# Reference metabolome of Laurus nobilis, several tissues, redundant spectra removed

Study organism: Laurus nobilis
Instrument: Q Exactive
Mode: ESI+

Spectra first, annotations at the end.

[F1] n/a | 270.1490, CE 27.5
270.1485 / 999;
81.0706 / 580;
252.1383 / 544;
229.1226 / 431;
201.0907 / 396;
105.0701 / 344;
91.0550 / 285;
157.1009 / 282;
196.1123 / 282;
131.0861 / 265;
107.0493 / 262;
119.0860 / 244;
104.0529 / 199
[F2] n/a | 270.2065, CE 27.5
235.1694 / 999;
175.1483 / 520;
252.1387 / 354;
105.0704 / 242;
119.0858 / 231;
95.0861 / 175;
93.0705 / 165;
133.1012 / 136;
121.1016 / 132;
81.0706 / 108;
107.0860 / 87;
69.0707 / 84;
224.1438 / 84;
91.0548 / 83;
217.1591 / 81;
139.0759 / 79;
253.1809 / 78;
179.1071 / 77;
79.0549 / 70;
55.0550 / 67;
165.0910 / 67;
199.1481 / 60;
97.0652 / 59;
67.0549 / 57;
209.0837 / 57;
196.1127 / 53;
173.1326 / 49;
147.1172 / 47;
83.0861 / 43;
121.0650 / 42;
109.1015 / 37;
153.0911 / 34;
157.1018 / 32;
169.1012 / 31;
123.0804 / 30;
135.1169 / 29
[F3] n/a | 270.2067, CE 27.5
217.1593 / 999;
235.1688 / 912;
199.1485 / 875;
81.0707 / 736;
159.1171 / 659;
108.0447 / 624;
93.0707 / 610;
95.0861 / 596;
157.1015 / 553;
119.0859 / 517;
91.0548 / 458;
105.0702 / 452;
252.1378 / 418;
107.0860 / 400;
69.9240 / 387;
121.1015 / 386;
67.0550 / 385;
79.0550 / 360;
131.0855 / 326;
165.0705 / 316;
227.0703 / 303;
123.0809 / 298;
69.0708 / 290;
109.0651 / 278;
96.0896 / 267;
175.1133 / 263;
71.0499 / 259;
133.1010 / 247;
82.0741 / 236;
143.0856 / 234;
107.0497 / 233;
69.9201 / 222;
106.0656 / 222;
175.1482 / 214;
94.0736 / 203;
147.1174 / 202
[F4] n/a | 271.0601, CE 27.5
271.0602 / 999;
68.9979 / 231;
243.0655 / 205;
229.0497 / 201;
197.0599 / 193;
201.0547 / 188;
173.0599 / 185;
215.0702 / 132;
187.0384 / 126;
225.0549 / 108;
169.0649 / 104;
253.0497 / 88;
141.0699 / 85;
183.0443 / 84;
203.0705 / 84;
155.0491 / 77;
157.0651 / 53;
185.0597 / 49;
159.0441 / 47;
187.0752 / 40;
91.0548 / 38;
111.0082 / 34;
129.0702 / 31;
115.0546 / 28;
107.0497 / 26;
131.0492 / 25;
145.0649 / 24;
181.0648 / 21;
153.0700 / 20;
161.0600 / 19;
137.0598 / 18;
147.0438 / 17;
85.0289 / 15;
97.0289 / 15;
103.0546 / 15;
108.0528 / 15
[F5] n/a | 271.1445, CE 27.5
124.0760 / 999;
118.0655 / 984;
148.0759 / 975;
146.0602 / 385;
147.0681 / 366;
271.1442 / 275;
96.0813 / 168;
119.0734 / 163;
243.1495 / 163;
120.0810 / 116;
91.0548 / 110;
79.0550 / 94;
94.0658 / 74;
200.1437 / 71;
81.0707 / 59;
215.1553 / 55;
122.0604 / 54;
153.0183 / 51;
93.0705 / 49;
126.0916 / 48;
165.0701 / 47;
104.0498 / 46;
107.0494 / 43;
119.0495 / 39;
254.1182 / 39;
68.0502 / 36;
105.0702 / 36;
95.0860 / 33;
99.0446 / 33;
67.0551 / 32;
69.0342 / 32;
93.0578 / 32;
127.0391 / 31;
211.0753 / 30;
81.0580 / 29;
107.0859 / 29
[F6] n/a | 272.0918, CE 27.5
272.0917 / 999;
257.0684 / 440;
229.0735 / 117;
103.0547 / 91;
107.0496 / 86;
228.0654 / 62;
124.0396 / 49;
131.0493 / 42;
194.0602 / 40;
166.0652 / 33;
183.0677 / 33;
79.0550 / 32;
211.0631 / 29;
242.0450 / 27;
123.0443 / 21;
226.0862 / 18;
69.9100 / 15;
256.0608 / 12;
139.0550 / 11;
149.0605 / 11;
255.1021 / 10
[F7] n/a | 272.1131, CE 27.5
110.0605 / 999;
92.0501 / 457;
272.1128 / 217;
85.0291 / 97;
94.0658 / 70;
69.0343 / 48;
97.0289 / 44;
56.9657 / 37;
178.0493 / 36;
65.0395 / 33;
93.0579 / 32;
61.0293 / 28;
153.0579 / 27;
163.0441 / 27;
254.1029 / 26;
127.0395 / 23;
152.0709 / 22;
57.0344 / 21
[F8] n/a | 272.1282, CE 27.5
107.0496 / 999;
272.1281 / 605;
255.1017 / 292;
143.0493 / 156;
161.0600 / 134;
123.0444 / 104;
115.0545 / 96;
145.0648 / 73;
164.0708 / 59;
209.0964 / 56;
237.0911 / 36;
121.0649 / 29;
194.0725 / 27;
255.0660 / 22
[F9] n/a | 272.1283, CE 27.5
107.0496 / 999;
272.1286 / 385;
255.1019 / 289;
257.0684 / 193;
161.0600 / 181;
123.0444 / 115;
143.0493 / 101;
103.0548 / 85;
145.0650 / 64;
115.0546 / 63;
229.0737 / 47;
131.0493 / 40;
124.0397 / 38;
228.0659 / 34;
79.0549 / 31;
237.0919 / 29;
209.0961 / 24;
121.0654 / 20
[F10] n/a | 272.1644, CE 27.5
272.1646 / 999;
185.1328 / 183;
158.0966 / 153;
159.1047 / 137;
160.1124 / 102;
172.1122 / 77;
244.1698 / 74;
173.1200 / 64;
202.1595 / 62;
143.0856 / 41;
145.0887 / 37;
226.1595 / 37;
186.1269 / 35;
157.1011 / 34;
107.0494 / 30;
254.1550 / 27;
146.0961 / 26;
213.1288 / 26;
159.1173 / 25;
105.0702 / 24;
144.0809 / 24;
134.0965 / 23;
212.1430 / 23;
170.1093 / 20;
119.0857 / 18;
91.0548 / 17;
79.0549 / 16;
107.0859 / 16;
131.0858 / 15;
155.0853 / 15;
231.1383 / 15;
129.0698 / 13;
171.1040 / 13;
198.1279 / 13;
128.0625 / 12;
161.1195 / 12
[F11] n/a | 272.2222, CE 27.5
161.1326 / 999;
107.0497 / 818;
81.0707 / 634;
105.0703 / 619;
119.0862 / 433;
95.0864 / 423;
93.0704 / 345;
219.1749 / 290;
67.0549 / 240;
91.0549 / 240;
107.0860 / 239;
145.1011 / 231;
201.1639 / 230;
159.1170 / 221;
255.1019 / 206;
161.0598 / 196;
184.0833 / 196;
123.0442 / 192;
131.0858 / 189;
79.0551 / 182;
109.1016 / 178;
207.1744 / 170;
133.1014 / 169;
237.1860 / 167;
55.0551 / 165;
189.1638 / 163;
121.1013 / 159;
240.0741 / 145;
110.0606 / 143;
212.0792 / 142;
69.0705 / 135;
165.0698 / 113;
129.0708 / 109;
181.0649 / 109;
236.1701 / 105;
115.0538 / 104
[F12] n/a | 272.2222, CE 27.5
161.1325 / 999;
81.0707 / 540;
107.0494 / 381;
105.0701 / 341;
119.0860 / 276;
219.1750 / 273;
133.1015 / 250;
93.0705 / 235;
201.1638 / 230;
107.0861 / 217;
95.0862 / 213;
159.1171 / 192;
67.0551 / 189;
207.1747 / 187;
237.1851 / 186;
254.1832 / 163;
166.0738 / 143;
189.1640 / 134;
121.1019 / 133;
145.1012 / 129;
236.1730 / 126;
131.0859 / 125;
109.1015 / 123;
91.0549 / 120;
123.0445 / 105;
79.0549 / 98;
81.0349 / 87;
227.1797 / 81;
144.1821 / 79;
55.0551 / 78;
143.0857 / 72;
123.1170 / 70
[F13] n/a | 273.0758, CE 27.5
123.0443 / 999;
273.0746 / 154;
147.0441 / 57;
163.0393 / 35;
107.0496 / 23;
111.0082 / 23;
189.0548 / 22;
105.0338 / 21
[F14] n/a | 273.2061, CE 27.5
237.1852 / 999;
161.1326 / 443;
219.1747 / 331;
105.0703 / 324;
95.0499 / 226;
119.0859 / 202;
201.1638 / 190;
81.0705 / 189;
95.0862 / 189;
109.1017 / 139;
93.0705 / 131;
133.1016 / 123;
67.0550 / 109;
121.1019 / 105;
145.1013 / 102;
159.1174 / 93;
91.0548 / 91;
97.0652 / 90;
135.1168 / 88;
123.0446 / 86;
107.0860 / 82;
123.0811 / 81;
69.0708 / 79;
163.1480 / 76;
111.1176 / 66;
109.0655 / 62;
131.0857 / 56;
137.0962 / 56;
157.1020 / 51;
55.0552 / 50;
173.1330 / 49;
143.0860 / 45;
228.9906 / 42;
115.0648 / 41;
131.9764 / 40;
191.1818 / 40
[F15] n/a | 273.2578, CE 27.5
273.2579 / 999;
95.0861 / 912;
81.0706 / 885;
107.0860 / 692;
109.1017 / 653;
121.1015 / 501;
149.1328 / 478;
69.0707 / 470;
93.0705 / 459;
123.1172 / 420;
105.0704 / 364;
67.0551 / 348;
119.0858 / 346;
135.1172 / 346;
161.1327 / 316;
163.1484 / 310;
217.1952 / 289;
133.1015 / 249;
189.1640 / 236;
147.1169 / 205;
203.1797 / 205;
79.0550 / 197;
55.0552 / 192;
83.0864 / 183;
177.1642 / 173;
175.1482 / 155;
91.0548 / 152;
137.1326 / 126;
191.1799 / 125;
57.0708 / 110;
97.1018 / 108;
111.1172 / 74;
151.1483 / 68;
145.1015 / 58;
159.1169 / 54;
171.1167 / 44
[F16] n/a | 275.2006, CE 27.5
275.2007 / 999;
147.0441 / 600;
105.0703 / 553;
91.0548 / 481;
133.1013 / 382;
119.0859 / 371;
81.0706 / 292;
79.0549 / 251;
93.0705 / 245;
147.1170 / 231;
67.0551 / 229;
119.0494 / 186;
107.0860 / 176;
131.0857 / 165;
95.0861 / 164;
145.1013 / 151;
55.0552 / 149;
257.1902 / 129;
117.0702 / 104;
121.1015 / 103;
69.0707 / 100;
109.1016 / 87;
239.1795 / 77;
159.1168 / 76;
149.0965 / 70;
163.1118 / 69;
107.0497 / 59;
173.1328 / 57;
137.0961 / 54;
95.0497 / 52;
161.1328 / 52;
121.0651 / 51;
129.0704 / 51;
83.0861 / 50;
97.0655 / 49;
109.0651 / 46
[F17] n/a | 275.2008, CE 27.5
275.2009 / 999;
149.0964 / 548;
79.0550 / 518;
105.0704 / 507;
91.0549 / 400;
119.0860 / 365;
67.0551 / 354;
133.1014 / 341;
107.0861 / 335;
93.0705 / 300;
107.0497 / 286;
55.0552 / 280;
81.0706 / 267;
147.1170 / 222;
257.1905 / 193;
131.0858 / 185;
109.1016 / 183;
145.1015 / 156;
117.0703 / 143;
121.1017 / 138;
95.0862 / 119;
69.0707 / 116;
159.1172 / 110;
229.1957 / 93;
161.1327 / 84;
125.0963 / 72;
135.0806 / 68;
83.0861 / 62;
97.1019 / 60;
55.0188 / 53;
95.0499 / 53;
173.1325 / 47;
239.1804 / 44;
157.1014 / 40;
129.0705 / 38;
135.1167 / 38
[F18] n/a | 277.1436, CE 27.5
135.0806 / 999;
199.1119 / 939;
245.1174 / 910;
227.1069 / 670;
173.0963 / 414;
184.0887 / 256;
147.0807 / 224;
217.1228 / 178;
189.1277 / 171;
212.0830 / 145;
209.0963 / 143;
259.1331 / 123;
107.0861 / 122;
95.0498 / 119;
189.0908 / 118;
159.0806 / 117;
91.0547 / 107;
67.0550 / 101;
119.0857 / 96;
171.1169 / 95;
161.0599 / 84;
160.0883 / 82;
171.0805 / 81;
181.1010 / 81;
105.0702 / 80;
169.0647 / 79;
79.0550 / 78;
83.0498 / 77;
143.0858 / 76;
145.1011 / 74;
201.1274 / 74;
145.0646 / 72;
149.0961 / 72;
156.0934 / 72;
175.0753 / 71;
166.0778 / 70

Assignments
F1 (270.1490): Ion formula C17H20NO2+; adduct and structure open. Confidence 0.97.
F2 (270.2065): Fragments: 235.1694 C15H23O2+, 175.1483 C13H19+. Ion C15H28NO3+, likely [M+NH4]+ of C15H24O3; structure open. Confidence 0.97.
F3 (270.2067): Ion formula C15H28NO3+; adduct and structure open.
F4 (271.0601): Peaks explained: 243.0655 C14H11O4+, 229.0497 C13H9O4+, 68.9979 C3HO2+. Ion formula C15H11O5+; adduct and structure open. Confidence 1.00.
F5 (271.1445): Ion formula C16H19N2O2+; adduct and structure open.
F6 (272.0918): Peaks explained: 228.0654 C13H10NO3+, 124.0396 C6H6NO2+, 107.0496 C7H7O+, 103.0547 C8H7+. Ion C15H14NO4+, likely [M+H]+ of C15H13NO4; structure open. Confidence 0.97.
Ranked candidates for C15H13NO4 [M+H]+: Pummeline, COc1cc(O)c2c(=O)c3ccc(O)cc3n(C)c2c1 (7%); Enkleine, COc1ccc2cc3c(=O)[nH]cc(OC)c3c(O)c2c1 (5%); not listed (88%)
F7 (272.1131): Ion C12H18NO6+, likely [M+H]+ of C12H17NO6; structure open.
F8 (272.1282): Neutral losses: H3N (ammonia) to 255.1017. Diagnostic: 107.0496 hydroxybenzyl. C16H17NO3, seen as [M+H]+. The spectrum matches Higenamine, Oc1ccc(CC2NCCc3cc(O)c(O)cc32)cc1 (MSI level 2). Class: Organoheterocyclic compounds > Isoquinolines and derivatives.
F9 (272.1283): The precursor loses H3N (ammonia) to 255.1019. Marker ions: 107.0496 hydroxybenzyl. [M+H]+, C16H17NO3, Oc1ccc(CC2NCCc3cc(O)c(O)cc32)cc1, Higenamine [level 2]
F10 (272.1644): Peaks explained: 244.1698 C16H22NO+, 202.1595 C14H20N+, 185.1328 C14H17+, 172.1122 C12H14N+, 160.1124 C11H14N+, 158.0966 C11H12N+. Ion formula C17H22NO2+; adduct and structure open. Confidence 0.91.
F11 (272.2222): Ion C15H30NO3+, likely [M+NH4]+ of C15H26O3; structure open. Likely class: Prenol lipids.
F12 (272.2222): Ion C15H30NO3+, likely [M+NH4]+ of C15H26O3; structure open. Likely class: Prenol lipids.
F13 (273.0758): Fragment formulas: 163.0393 C9H7O3+, 147.0441 C9H7O2+, 123.0443 C7H7O2+. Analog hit: Melilitocarpan B | COc1ccc2c(c1O)OCC1c3ccc(O)cc3OC21 | [M+H]+ | delta -14.0157 | -CH2. That gives C15H12O5 ([M+H]+). The scaffold is a hypothesis.
F14 (273.2061): Assigned ions: 237.1852 C15H25O2+, 161.1326 C12H17+. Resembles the [M+H]+ spectrum of PGE1 alcohol (CCCCCC(O)C=CC1C(O)CC(=O)C1CCCCCCCO, m/z 341.2686); the precursor differs by -C5H8. That gives C15H28O4 ([M+H]+). The scaffold is a hypothesis.
F15 (273.2578): Ion formula C20H33+; adduct and structure open.
F16 (275.2006): Ion formula C18H27O2+; adduct and structure open. Likely class: Fatty Acyls.
F17 (275.2008): Ion formula C18H27O2+; adduct and structure open. Likely class: Fatty Acyls.
F18 (277.1436): Main product ions: 199.1119 C14H15O+, 135.0806 C9H11O+. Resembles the [M+H]+ spectrum of a known compound (CC1C(=O)OC2C3=C(CO)C(=O)C=CC3(C)CCC12, m/z 263.1278); the precursor differs by +CH2. Formula C16H20O4, [M+H]+. The formula is firmer than the structure.
